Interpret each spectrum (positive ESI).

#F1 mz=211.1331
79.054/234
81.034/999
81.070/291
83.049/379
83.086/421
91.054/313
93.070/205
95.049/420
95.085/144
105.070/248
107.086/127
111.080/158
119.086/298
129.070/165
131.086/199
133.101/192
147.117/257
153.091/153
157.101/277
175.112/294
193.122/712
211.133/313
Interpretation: Composition C12H19O3+; not identified further. Elutes at 266 s.
Structure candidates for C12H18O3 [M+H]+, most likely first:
- 47% 2-furan-octanoic acid, O=C(O)CCCCCCCc1ccco1
- 53% other
Peaks:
- m/z 79.054 C6H7+
- m/z 81.034 C5H5O+
- m/z 81.070 C6H9+
- m/z 83.049 C5H7O+
- m/z 83.086 C6H11+
- m/z 91.054 C7H7+
- m/z 93.070 C7H9+
- m/z 95.049 C6H7O+
- m/z 95.085 C7H11+
- m/z 105.070 C8H9+
- m/z 107.086 C8H11+
- m/z 111.080 C7H11O+
- m/z 119.086 C9H11+ (C3H8O3 lost)
- m/z 129.070 C10H9+ (C2H10O3 lost)
- m/z 131.086 C10H11+ (C2H8O3 lost)
- m/z 133.101 C10H13+ (C2H6O3 lost)
- m/z 147.117 C11H15+ (CH2O2 + H2O lost)
- m/z 153.091 C9H13O2+ (C3H6O lost)
- m/z 157.101 C12H13+ (3 H2O lost)
- m/z 175.112 C12H15O+ (2 H2O lost)
- m/z 193.122 C12H17O2+ (H2O lost)
- m/z 211.133 precursor

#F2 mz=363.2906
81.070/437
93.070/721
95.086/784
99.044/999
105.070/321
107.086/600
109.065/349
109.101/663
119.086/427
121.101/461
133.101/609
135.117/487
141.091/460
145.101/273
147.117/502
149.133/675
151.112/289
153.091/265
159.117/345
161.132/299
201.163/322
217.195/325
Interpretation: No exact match. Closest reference: Androstane-3,17-diol, CC12CCC3C(CCC4CC(O)CCC43C)C1CCC2O ([M+H]+ 293.2475), shifted by +70.0419 (+C4H6O). Likely C23H38O3, observed as [M+H]+. The formula is firmer than the structure. Elutes at 269 s.
Peaks:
- m/z 81.070 C6H9+
- m/z 93.070 C7H9+
- m/z 95.086 C7H11+
- m/z 105.070 C8H9+
- m/z 107.086 C8H11+
- m/z 109.101 C8H13+
- m/z 119.086 C9H11+
- m/z 121.101 C9H13+
- m/z 133.101 C10H13+
- m/z 135.117 C10H15+
- m/z 141.091 C8H13O2+
- m/z 145.101 C11H13+
- m/z 147.117 C11H15+
- m/z 149.133 C11H17+
- m/z 151.112 C10H15O+
- m/z 159.117 C12H15+
- m/z 161.132 C12H17+
- m/z 201.163 C15H21+
- m/z 217.195 C16H25+

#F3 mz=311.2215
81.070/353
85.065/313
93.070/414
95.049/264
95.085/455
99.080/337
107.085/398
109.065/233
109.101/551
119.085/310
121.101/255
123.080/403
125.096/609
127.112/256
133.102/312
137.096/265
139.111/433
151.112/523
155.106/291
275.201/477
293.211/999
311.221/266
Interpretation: Composition C18H31O4+; not identified further. Elutes at 269 s.
Peaks:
- m/z 81.070 C6H9+
- m/z 85.065 C5H9O+
- m/z 93.070 C7H9+
- m/z 95.049 C6H7O+
- m/z 95.085 C7H11+
- m/z 99.080 C6H11O+
- m/z 107.085 C8H11+
- m/z 109.065 C7H9O+
- m/z 109.101 C8H13+
- m/z 119.085 C9H11+
- m/z 121.101 C9H13+
- m/z 123.080 C8H11O+
- m/z 125.096 C8H13O+
- m/z 127.112 C8H15O+
- m/z 133.102 C10H13+
- m/z 137.096 C9H13O+
- m/z 139.111 C9H15O+
- m/z 151.112 C10H15O+
- m/z 155.106 C9H15O2+
- m/z 275.201 C18H27O2+ (2 H2O lost)
- m/z 293.211 C18H29O3+ (H2O lost)
- m/z 311.221 precursor

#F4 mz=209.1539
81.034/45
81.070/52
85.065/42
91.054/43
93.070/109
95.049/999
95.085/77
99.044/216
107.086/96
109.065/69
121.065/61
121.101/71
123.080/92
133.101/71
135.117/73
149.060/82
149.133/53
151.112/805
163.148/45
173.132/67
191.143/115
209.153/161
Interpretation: Composition C13H21O2+; not identified further. Elutes at 269 s.
Peaks:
- m/z 81.034 C5H5O+
- m/z 81.070 C6H9+
- m/z 85.065 C5H9O+
- m/z 91.054 C7H7+
- m/z 93.070 C7H9+
- m/z 95.049 C6H7O+
- m/z 95.085 C7H11+
- m/z 99.044 C5H7O2+
- m/z 107.086 C8H11+
- m/z 109.065 C7H9O+
- m/z 121.065 C8H9O+ (C5H12O lost)
- m/z 121.101 C9H13+ (C4H8O2 lost)
- m/z 123.080 C8H11O+ (C5H10O lost)
- m/z 133.101 C10H13+ (C3H8O2 lost)
- m/z 135.117 C10H15+ (C3H6O2 lost)
- m/z 149.133 C11H17+ (C2H4O2 lost)
- m/z 151.112 C10H15O+ (C3H6O lost)
- m/z 163.148 C12H19+ (CH2O2 lost)
- m/z 173.132 C13H17+ (2 H2O lost)
- m/z 191.143 C13H19O+ (H2O lost)
- m/z 209.153 precursor

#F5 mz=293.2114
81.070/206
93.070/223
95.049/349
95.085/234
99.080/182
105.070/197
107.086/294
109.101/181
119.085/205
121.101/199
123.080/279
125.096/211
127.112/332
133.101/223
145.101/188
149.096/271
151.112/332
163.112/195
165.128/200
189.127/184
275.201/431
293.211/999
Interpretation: Composition C18H29O3+; not identified further. Elutes at 270 s.
Peaks:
- m/z 81.070 C6H9+
- m/z 93.070 C7H9+
- m/z 95.049 C6H7O+
- m/z 95.085 C7H11+
- m/z 99.080 C6H11O+
- m/z 105.070 C8H9+
- m/z 107.086 C8H11+
- m/z 109.101 C8H13+
- m/z 119.085 C9H11+
- m/z 121.101 C9H13+
- m/z 123.080 C8H11O+
- m/z 125.096 C8H13O+
- m/z 127.112 C8H15O+
- m/z 133.101 C10H13+
- m/z 145.101 C11H13+
- m/z 149.096 C10H13O+
- m/z 151.112 C10H15O+
- m/z 163.112 C11H15O+
- m/z 165.128 C11H17O+
- m/z 189.127 C13H17O+
- m/z 275.201 C18H27O2+ (H2O lost)
- m/z 293.211 precursor

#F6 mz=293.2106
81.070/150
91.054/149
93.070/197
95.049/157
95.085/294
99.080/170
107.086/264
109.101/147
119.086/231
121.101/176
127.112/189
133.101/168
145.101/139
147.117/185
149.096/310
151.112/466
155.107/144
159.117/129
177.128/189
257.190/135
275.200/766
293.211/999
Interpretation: Composition C18H29O3+; not identified further. Elutes at 272 s.
Peaks:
- m/z 81.070 C6H9+
- m/z 91.054 C7H7+
- m/z 93.070 C7H9+
- m/z 95.049 C6H7O+
- m/z 95.085 C7H11+
- m/z 99.080 C6H11O+
- m/z 107.086 C8H11+
- m/z 109.101 C8H13+
- m/z 119.086 C9H11+
- m/z 121.101 C9H13+
- m/z 127.112 C8H15O+
- m/z 133.101 C10H13+
- m/z 145.101 C11H13+
- m/z 147.117 C11H15+
- m/z 149.096 C10H13O+
- m/z 151.112 C10H15O+
- m/z 155.107 C9H15O2+
- m/z 159.117 C12H15+
- m/z 177.128 C12H17O+
- m/z 257.190 C18H25O+ (2 H2O lost)
- m/z 275.200 C18H27O2+ (H2O lost)
- m/z 293.211 precursor

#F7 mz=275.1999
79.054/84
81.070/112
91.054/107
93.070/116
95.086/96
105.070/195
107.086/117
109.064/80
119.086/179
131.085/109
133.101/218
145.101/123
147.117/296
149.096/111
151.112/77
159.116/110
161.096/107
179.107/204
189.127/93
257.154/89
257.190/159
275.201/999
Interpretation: Composition C18H27O2+; not identified further. Class: Fatty Acyls. Elutes at 273 s.
Peaks:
- m/z 79.054 C6H7+
- m/z 81.070 C6H9+
- m/z 91.054 C7H7+
- m/z 93.070 C7H9+
- m/z 95.086 C7H11+
- m/z 105.070 C8H9+
- m/z 107.086 C8H11+
- m/z 109.064 C7H9O+
- m/z 119.086 C9H11+
- m/z 131.085 C10H11+
- m/z 133.101 C10H13+
- m/z 145.101 C11H13+
- m/z 147.117 C11H15+
- m/z 149.096 C10H13O+
- m/z 151.112 C10H15O+
- m/z 159.116 C12H15+
- m/z 161.096 C11H13O+
- m/z 179.107 C11H15O2+ (C7H12 lost)
- m/z 189.127 C13H17O+ (C5H10O lost)
- m/z 257.190 C18H25O+ (H2O lost)
- m/z 275.201 precursor

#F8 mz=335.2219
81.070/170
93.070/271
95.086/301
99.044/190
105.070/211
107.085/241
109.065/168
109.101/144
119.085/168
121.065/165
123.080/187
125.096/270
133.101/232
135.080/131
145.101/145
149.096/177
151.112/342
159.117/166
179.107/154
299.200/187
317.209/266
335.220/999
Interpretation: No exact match. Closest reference: FA 18:2;O3 ([M+H-2H2O]+ 293.2111), shifted by +42.0106 (+C2H2O). Ion formula C20H31O4+. Treat the relationship as a lead only. Elutes at 274 s.
Peaks:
- m/z 81.070 C6H9+
- m/z 93.070 C7H9+
- m/z 95.086 C7H11+
- m/z 105.070 C8H9+
- m/z 107.085 C8H11+
- m/z 109.065 C7H9O+
- m/z 109.101 C8H13+
- m/z 119.085 C9H11+
- m/z 121.065 C8H9O+
- m/z 123.080 C8H11O+
- m/z 125.096 C8H13O+
- m/z 133.101 C10H13+
- m/z 135.080 C9H11O+
- m/z 145.101 C11H13+
- m/z 149.096 C10H13O+
- m/z 151.112 C10H15O+
- m/z 159.117 C12H15+
- m/z 179.107 C11H15O2+
- m/z 299.200 C20H27O2+ (2 H2O lost)
- m/z 335.220 precursor

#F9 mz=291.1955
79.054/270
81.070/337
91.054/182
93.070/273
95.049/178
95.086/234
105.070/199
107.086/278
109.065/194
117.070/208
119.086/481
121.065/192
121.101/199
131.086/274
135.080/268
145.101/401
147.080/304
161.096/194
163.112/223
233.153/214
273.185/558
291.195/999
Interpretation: Composition C18H27O3+; not identified further. Elutes at 275 s.
Peaks:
- m/z 79.054 C6H7+
- m/z 81.070 C6H9+
- m/z 91.054 C7H7+
- m/z 93.070 C7H9+
- m/z 95.049 C6H7O+
- m/z 95.086 C7H11+
- m/z 105.070 C8H9+
- m/z 107.086 C8H11+
- m/z 109.065 C7H9O+
- m/z 117.070 C9H9+
- m/z 119.086 C9H11+
- m/z 121.065 C8H9O+
- m/z 121.101 C9H13+
- m/z 131.086 C10H11+
- m/z 135.080 C9H11O+
- m/z 145.101 C11H13+
- m/z 147.080 C10H11O+
- m/z 161.096 C11H13O+
- m/z 163.112 C11H15O+
- m/z 233.153 C15H21O2+ (C3H6O lost)
- m/z 273.185 C18H25O2+ (H2O lost)
- m/z 291.195 precursor

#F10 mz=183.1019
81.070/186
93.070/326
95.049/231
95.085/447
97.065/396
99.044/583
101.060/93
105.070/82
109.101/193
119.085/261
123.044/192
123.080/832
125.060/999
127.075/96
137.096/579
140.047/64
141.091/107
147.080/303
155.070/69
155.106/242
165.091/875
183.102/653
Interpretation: Composition C10H15O3+; not identified further. Elutes at 276 s.
Peaks:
- m/z 81.070 C6H9+
- m/z 93.070 C7H9+ (C3H6O3 lost)
- m/z 95.049 C6H7O+ (C4H8O2 lost)
- m/z 95.085 C7H11+ (C3H4O3 lost)
- m/z 97.065 C6H9O+ (C4H6O2 lost)
- m/z 99.044 C5H7O2+ (C5H8O lost)
- m/z 101.060 C5H9O2+ (C5H6O lost)
- m/z 105.070 C8H9+ (C2H6O3 lost)
- m/z 109.101 C8H13+ (C2H2O3 lost)
- m/z 119.085 C9H11+ (CH2O2 + H2O lost)
- m/z 123.044 C7H7O2+ (C3H8O lost)
- m/z 123.080 C8H11O+ (C2H4O2 lost)
- m/z 125.060 C7H9O2+ (C3H6O lost)
- m/z 127.075 C7H11O2+ (C3H4O lost)
- m/z 137.096 C9H13O+ (CH2O2 lost)
- m/z 141.091 C8H13O2+ (C2H2O lost)
- m/z 147.080 C10H11O+ (2 H2O lost)
- m/z 155.070 C8H11O3+ (C2H4 lost)
- m/z 155.106 C9H15O2+ (CO lost)
- m/z 165.091 C10H13O2+ (H2O lost)
- m/z 183.102 precursor

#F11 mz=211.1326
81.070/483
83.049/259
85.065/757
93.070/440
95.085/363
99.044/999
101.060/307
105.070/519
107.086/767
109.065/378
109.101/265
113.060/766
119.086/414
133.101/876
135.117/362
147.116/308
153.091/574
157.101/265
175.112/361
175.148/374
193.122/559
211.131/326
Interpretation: Composition C12H19O3+; not identified further. Elutes at 276 s.
Peaks:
- m/z 81.070 C6H9+
- m/z 83.049 C5H7O+
- m/z 85.065 C5H9O+
- m/z 93.070 C7H9+
- m/z 95.085 C7H11+
- m/z 99.044 C5H7O2+
- m/z 101.060 C5H9O2+
- m/z 105.070 C8H9+
- m/z 107.086 C8H11+
- m/z 109.065 C7H9O+
- m/z 109.101 C8H13+
- m/z 113.060 C6H9O2+ (C6H10O lost)
- m/z 119.086 C9H11+ (C3H8O3 lost)
- m/z 133.101 C10H13+ (C2H6O3 lost)
- m/z 135.117 C10H15+ (C2H4O3 lost)
- m/z 147.116 C11H15+ (CH2O2 + H2O lost)
- m/z 153.091 C9H13O2+ (C3H6O lost)
- m/z 157.101 C12H13+ (3 H2O lost)
- m/z 175.112 C12H15O+ (2 H2O lost)
- m/z 193.122 C12H17O2+ (H2O lost)
- m/z 211.131 precursor

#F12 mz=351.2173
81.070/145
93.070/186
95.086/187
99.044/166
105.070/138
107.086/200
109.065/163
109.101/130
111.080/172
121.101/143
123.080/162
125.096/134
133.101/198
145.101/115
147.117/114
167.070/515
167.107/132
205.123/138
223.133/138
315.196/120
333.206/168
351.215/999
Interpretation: Best ion formula, uncertain: C20H31O5+. Elutes at 278 s.
Peaks:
- m/z 81.070 C6H9+
- m/z 93.070 C7H9+
- m/z 95.086 C7H11+
- m/z 99.044 C5H7O2+
- m/z 105.070 C8H9+
- m/z 107.086 C8H11+
- m/z 109.065 C7H9O+
- m/z 109.101 C8H13+
- m/z 111.080 C7H11O+
- m/z 121.101 C9H13+
- m/z 123.080 C8H11O+
- m/z 125.096 C8H13O+
- m/z 133.101 C10H13+
- m/z 145.101 C11H13+
- m/z 147.117 C11H15+
- m/z 167.070 C9H11O3+
- m/z 167.107 C10H15O2+
- m/z 205.123 C13H17O2+
- m/z 223.133 C13H19O3+
- m/z 315.196 C20H27O3+ (2 H2O lost)
- m/z 333.206 C20H29O4+ (H2O lost)
- m/z 351.215 precursor

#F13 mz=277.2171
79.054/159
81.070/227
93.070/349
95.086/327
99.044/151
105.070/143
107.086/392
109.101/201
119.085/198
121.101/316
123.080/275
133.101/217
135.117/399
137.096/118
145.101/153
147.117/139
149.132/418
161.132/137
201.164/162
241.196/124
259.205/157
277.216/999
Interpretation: Composition C18H29O2+; not identified further. Class: Prenol lipids. Elutes at 279 s.
Peaks:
- m/z 79.054 C6H7+
- m/z 81.070 C6H9+
- m/z 93.070 C7H9+
- m/z 95.086 C7H11+
- m/z 99.044 C5H7O2+
- m/z 105.070 C8H9+
- m/z 107.086 C8H11+
- m/z 109.101 C8H13+
- m/z 119.085 C9H11+
- m/z 121.101 C9H13+
- m/z 123.080 C8H11O+
- m/z 133.101 C10H13+
- m/z 135.117 C10H15+
- m/z 137.096 C9H13O+
- m/z 145.101 C11H13+
- m/z 147.117 C11H15+
- m/z 149.132 C11H17+
- m/z 161.132 C12H17+
- m/z 201.164 C15H21+ (C3H8O2 lost)
- m/z 241.196 C18H25+ (2 H2O lost)
- m/z 259.205 C18H27O+ (H2O lost)
- m/z 277.216 precursor

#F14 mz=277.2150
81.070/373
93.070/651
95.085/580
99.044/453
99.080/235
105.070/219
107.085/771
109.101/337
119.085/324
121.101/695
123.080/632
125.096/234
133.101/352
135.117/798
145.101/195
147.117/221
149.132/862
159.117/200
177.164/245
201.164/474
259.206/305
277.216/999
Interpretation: Composition C18H29O2+; not identified further. Class: Prenol lipids. Elutes at 280 s.
Peaks:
- m/z 81.070 C6H9+
- m/z 93.070 C7H9+
- m/z 95.085 C7H11+
- m/z 99.044 C5H7O2+
- m/z 99.080 C6H11O+
- m/z 105.070 C8H9+
- m/z 107.085 C8H11+
- m/z 109.101 C8H13+
- m/z 119.085 C9H11+
- m/z 121.101 C9H13+
- m/z 123.080 C8H11O+
- m/z 125.096 C8H13O+
- m/z 133.101 C10H13+
- m/z 135.117 C10H15+
- m/z 145.101 C11H13+
- m/z 147.117 C11H15+
- m/z 149.132 C11H17+
- m/z 159.117 C12H15+
- m/z 177.164 C13H21+
- m/z 201.164 C15H21+ (C3H8O2 lost)
- m/z 259.206 C18H27O+ (H2O lost)
- m/z 277.216 precursor

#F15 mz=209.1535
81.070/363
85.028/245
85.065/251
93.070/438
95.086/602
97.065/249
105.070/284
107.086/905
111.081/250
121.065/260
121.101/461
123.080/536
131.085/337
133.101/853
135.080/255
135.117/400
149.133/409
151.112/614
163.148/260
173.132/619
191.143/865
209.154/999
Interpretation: Composition C13H21O2+; not identified further. Elutes at 282 s.
Peaks:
- m/z 81.070 C6H9+
- m/z 85.028 C4H5O2+
- m/z 85.065 C5H9O+
- m/z 93.070 C7H9+
- m/z 95.086 C7H11+
- m/z 97.065 C6H9O+
- m/z 105.070 C8H9+
- m/z 107.086 C8H11+
- m/z 111.081 C7H11O+ (C6H10O lost)
- m/z 121.065 C8H9O+ (C5H12O lost)
- m/z 121.101 C9H13+ (C4H8O2 lost)
- m/z 123.080 C8H11O+ (C5H10O lost)
- m/z 131.085 C10H11+ (C3H10O2 lost)
- m/z 133.101 C10H13+ (C3H8O2 lost)
- m/z 135.080 C9H11O+ (C4H10O lost)
- m/z 135.117 C10H15+ (C3H6O2 lost)
- m/z 149.133 C11H17+ (C2H4O2 lost)
- m/z 151.112 C10H15O+ (C3H6O lost)
- m/z 163.148 C12H19+ (CH2O2 lost)
- m/z 173.132 C13H17+ (2 H2O lost)
- m/z 191.143 C13H19O+ (H2O lost)
- m/z 209.154 precursor

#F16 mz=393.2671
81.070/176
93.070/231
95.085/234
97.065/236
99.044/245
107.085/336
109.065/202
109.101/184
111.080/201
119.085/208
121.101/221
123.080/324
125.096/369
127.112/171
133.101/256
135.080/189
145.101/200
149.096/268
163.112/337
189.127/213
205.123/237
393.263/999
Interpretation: Unassigned. Elutes at 283 s.

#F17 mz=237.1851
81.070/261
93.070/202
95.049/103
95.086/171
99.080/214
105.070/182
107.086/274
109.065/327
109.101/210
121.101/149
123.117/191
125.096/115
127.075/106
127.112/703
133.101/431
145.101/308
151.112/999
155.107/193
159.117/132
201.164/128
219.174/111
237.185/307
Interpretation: Composition C15H25O2+; not identified further. Elutes at 283 s.
Peaks:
- m/z 81.070 C6H9+
- m/z 93.070 C7H9+
- m/z 95.049 C6H7O+
- m/z 95.086 C7H11+
- m/z 99.080 C6H11O+
- m/z 105.070 C8H9+
- m/z 107.086 C8H11+
- m/z 109.065 C7H9O+
- m/z 109.101 C8H13+
- m/z 121.101 C9H13+
- m/z 123.117 C9H15+
- m/z 125.096 C8H13O+
- m/z 127.075 C7H11O2+
- m/z 127.112 C8H15O+
- m/z 133.101 C10H13+
- m/z 151.112 C10H15O+ (C5H10O lost)
- m/z 155.107 C9H15O2+ (C6H10 lost)
- m/z 159.117 C12H15+ (C3H10O2 lost)
- m/z 201.164 C15H21+ (2 H2O lost)
- m/z 219.174 C15H23O+ (H2O lost)
- m/z 237.185 precursor

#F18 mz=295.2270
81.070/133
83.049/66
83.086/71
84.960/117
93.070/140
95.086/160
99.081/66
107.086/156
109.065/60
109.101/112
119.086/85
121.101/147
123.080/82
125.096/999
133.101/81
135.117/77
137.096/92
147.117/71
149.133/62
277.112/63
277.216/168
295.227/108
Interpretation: Composition C18H31O3+; not identified further. Elutes at 284 s.
Peaks:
- m/z 81.070 C6H9+
- m/z 83.049 C5H7O+
- m/z 83.086 C6H11+
- m/z 93.070 C7H9+
- m/z 95.086 C7H11+
- m/z 99.081 C6H11O+
- m/z 107.086 C8H11+
- m/z 109.065 C7H9O+
- m/z 109.101 C8H13+
- m/z 119.086 C9H11+
- m/z 121.101 C9H13+
- m/z 123.080 C8H11O+
- m/z 125.096 C8H13O+
- m/z 133.101 C10H13+
- m/z 135.117 C10H15+
- m/z 137.096 C9H13O+
- m/z 147.117 C11H15+
- m/z 149.133 C11H17+
- m/z 277.216 C18H29O2+ (H2O lost)
- m/z 295.227 precursor

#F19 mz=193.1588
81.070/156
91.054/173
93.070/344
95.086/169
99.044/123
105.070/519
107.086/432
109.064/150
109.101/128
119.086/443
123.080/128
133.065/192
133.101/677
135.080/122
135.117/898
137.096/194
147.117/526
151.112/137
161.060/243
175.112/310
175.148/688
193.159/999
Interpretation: Composition C13H21O+; not identified further. Elutes at 284 s.
Peaks:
- m/z 81.070 C6H9+
- m/z 91.054 C7H7+
- m/z 93.070 C7H9+
- m/z 95.086 C7H11+ (C6H10O lost)
- m/z 105.070 C8H9+ (C5H12O lost)
- m/z 107.086 C8H11+ (C5H10O lost)
- m/z 109.064 C7H9O+ (C6H12 lost)
- m/z 109.101 C8H13+ (C5H8O lost)
- m/z 119.086 C9H11+ (C4H10O lost)
- m/z 123.080 C8H11O+ (C5H10 lost)
- m/z 133.101 C10H13+ (C3H8O lost)
- m/z 135.080 C9H11O+ (C4H10 lost)
- m/z 135.117 C10H15+ (C3H6O lost)
- m/z 137.096 C9H13O+ (C4H8 lost)
- m/z 147.117 C11H15+ (C2H6O lost)
- m/z 151.112 C10H15O+ (C3H6 lost)
- m/z 175.148 C13H19+ (H2O lost)
- m/z 193.159 precursor

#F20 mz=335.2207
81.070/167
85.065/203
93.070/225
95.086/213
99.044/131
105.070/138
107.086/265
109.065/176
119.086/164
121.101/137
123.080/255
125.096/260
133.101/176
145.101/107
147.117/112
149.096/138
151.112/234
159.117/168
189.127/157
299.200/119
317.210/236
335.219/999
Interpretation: No annotation. Elutes at 286 s.

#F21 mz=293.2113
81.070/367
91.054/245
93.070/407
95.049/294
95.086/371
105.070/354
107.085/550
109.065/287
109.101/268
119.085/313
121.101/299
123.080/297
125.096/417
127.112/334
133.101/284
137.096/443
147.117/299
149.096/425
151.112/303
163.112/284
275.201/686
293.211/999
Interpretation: Composition C18H29O3+; not identified further. Class: Fatty Acyls. Elutes at 287 s.
Peaks:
- m/z 81.070 C6H9+
- m/z 91.054 C7H7+
- m/z 93.070 C7H9+
- m/z 95.049 C6H7O+
- m/z 95.086 C7H11+
- m/z 105.070 C8H9+
- m/z 107.085 C8H11+
- m/z 109.065 C7H9O+
- m/z 109.101 C8H13+
- m/z 119.085 C9H11+
- m/z 121.101 C9H13+
- m/z 123.080 C8H11O+
- m/z 125.096 C8H13O+
- m/z 127.112 C8H15O+
- m/z 133.101 C10H13+
- m/z 137.096 C9H13O+
- m/z 147.117 C11H15+
- m/z 149.096 C10H13O+
- m/z 151.112 C10H15O+
- m/z 163.112 C11H15O+
- m/z 275.201 C18H27O2+ (H2O lost)
- m/z 293.211 precursor

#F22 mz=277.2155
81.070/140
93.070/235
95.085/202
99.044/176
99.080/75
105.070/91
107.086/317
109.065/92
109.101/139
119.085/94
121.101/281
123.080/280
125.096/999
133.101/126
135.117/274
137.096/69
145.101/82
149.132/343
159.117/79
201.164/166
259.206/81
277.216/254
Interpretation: Composition C18H29O2+; not identified further. Class: Prenol lipids. Elutes at 289 s.
Peaks:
- m/z 81.070 C6H9+
- m/z 93.070 C7H9+
- m/z 95.085 C7H11+
- m/z 99.044 C5H7O2+
- m/z 99.080 C6H11O+
- m/z 105.070 C8H9+
- m/z 107.086 C8H11+
- m/z 109.065 C7H9O+
- m/z 109.101 C8H13+
- m/z 119.085 C9H11+
- m/z 121.101 C9H13+
- m/z 123.080 C8H11O+
- m/z 125.096 C8H13O+
- m/z 133.101 C10H13+
- m/z 135.117 C10H15+
- m/z 137.096 C9H13O+
- m/z 145.101 C11H13+
- m/z 149.132 C11H17+
- m/z 159.117 C12H15+
- m/z 201.164 C15H21+ (C3H8O2 lost)
- m/z 259.206 C18H27O+ (H2O lost)
- m/z 277.216 precursor

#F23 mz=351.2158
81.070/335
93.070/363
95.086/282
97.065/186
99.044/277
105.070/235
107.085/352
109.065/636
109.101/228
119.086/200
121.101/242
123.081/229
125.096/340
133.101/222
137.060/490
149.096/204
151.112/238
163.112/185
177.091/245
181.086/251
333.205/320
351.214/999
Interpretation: Not annotated. Elutes at 290 s.

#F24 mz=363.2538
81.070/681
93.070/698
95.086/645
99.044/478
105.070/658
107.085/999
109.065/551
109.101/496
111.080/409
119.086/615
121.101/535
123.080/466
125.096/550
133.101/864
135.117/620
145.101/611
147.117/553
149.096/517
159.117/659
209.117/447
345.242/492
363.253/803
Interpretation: Composition C22H35O4+; not identified further. Elutes at 292 s.
Peaks:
- m/z 81.070 C6H9+
- m/z 93.070 C7H9+
- m/z 95.086 C7H11+
- m/z 99.044 C5H7O2+
- m/z 105.070 C8H9+
- m/z 107.085 C8H11+
- m/z 109.065 C7H9O+
- m/z 109.101 C8H13+
- m/z 111.080 C7H11O+
- m/z 119.086 C9H11+
- m/z 121.101 C9H13+
- m/z 123.080 C8H11O+
- m/z 125.096 C8H13O+
- m/z 133.101 C10H13+
- m/z 135.117 C10H15+
- m/z 145.101 C11H13+
- m/z 147.117 C11H15+
- m/z 149.096 C10H13O+
- m/z 159.117 C12H15+
- m/z 209.117 C12H17O3+
- m/z 345.242 C22H33O3+ (H2O lost)
- m/z 363.253 precursor

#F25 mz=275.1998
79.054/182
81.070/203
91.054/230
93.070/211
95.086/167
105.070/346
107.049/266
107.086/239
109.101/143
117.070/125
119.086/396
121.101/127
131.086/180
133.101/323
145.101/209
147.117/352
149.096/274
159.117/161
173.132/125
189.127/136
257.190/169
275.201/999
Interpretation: Composition C18H27O2+; not identified further. Class: Fatty Acyls. Elutes at 293 s.
Peaks:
- m/z 79.054 C6H7+
- m/z 81.070 C6H9+
- m/z 91.054 C7H7+
- m/z 93.070 C7H9+
- m/z 95.086 C7H11+
- m/z 105.070 C8H9+
- m/z 107.049 C7H7O+
- m/z 107.086 C8H11+
- m/z 109.101 C8H13+
- m/z 117.070 C9H9+
- m/z 119.086 C9H11+
- m/z 121.101 C9H13+
- m/z 131.086 C10H11+
- m/z 133.101 C10H13+
- m/z 145.101 C11H13+
- m/z 147.117 C11H15+
- m/z 149.096 C10H13O+
- m/z 159.117 C12H15+
- m/z 173.132 C13H17+
- m/z 189.127 C13H17O+ (C5H10O lost)
- m/z 257.190 C18H25O+ (H2O lost)
- m/z 275.201 precursor

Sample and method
Organism listed for the study: Homo sapiens
Instrument: Q Exactive
Extract: ethanol
Setting: house
Material: surface swab
Title: Homechem LCMS data
Keywords: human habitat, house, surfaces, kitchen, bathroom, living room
